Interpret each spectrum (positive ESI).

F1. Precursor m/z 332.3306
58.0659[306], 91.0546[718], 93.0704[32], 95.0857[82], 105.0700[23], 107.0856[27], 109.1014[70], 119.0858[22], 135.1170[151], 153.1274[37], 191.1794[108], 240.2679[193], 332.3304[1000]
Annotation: The ion is C23H42N+. Estimated probability 1.00. tR 10.0 min.
Assigned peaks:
m/z 58.0659 C3H8N+
m/z 91.0546 C7H7+
m/z 93.0704 C7H9+
m/z 95.0857 C7H11+
m/z 109.1014 C8H13+
m/z 135.1170 C10H15+
m/z 191.1794 C14H23+
m/z 332.3304 C23H42N+ precursor

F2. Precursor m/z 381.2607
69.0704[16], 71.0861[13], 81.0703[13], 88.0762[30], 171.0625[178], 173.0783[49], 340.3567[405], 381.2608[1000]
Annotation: No annotation. tR 10.0 min.

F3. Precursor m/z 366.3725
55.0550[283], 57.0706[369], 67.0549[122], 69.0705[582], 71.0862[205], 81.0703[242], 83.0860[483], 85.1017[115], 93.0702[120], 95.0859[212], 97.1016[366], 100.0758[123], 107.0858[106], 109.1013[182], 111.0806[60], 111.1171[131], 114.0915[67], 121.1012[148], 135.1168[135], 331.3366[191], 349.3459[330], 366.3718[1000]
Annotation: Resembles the [M+H]+ spectrum of FA 18:1 amide (m/z 282.2791); the precursor differs by +C6H12. That gives C24H47NO ([M+H]+). Most simply C6H12 more (longer chain), position undetermined. tR 10.0 min.
Assigned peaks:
m/z 55.0550 C4H7+
m/z 57.0706 C4H9+
m/z 67.0549 C5H7+
m/z 69.0705 C5H9+
m/z 71.0862 C5H11+
m/z 81.0703 C6H9+
m/z 83.0860 C6H11+
m/z 85.1017 C6H13+
m/z 93.0702 C7H9+
m/z 95.0859 C7H11+
m/z 97.1016 C7H13+
m/z 100.0758 C5H10NO+
m/z 107.0858 C8H11+
m/z 109.1013 C8H13+
m/z 111.0806 C7H11O+
m/z 111.1171 C8H15+
m/z 114.0915 C6H12NO+
m/z 121.1012 C9H13+
m/z 135.1168 C10H15+
m/z 331.3366 C24H43+
m/z 349.3459 C24H45O+
m/z 366.3718 C24H48NO+ precursor

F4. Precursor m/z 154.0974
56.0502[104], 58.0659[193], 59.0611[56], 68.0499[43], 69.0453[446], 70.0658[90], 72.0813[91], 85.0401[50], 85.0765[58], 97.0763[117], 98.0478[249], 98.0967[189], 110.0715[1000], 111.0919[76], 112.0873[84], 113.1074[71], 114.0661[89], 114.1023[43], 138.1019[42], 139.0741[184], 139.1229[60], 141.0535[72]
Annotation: The ion is C7H12N3O+. Estimated probability 0.95. tR 10.1 min.
Assigned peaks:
m/z 56.0502 C3H6N+
m/z 58.0659 C3H8N+
m/z 59.0611 C2H7N2+
m/z 68.0499 C4H6N+
m/z 69.0453 C3H5N2+
m/z 70.0658 C4H8N+
m/z 72.0813 C4H10N+
m/z 85.0401 C3H5N2O+
m/z 85.0765 C4H9N2+
m/z 97.0763 C5H9N2+
m/z 98.0967 C6H12N+
m/z 110.0715 C5H8N3+
m/z 111.0919 C6H11N2+
m/z 112.0873 C5H10N3+
m/z 114.0661 C4H8N3O+
m/z 139.0741 C6H9N3O+•

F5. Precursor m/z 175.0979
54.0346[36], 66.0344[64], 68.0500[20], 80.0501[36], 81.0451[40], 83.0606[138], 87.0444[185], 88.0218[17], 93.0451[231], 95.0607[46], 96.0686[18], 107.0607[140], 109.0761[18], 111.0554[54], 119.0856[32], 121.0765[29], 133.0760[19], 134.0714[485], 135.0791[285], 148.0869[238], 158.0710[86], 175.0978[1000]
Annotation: The ion is C9H11N4+. Estimated probability 0.99. tR 10.1 min.
Assigned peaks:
m/z 54.0346 C3H4N+
m/z 66.0344 C4H4N+
m/z 68.0500 C4H6N+
m/z 80.0501 C5H6N+
m/z 81.0451 C4H5N2+
m/z 83.0606 C4H7N2+
m/z 93.0451 C5H5N2+
m/z 95.0607 C5H7N2+
m/z 107.0607 C6H7N2+
m/z 121.0765 C7H9N2+
m/z 134.0714 C7H8N3+
m/z 135.0791 C7H9N3+•
m/z 148.0869 C8H10N3+
m/z 158.0710 C9H8N3+
m/z 175.0978 C9H11N4+ precursor

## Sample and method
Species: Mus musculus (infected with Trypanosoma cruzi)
Acquired on: Q Exactive
Study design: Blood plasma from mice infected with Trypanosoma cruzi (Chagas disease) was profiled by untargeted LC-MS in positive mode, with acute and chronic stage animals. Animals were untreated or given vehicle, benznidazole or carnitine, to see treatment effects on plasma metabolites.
Sample metadata: health: chronic Chagas disease; latitude and longitude as deposited: 35.19 N, 97.44 W; method: polar C18, positive mode, Q Exactive; material: blood plasma; extract: methanol (100%); treatment: benznidazole
Title: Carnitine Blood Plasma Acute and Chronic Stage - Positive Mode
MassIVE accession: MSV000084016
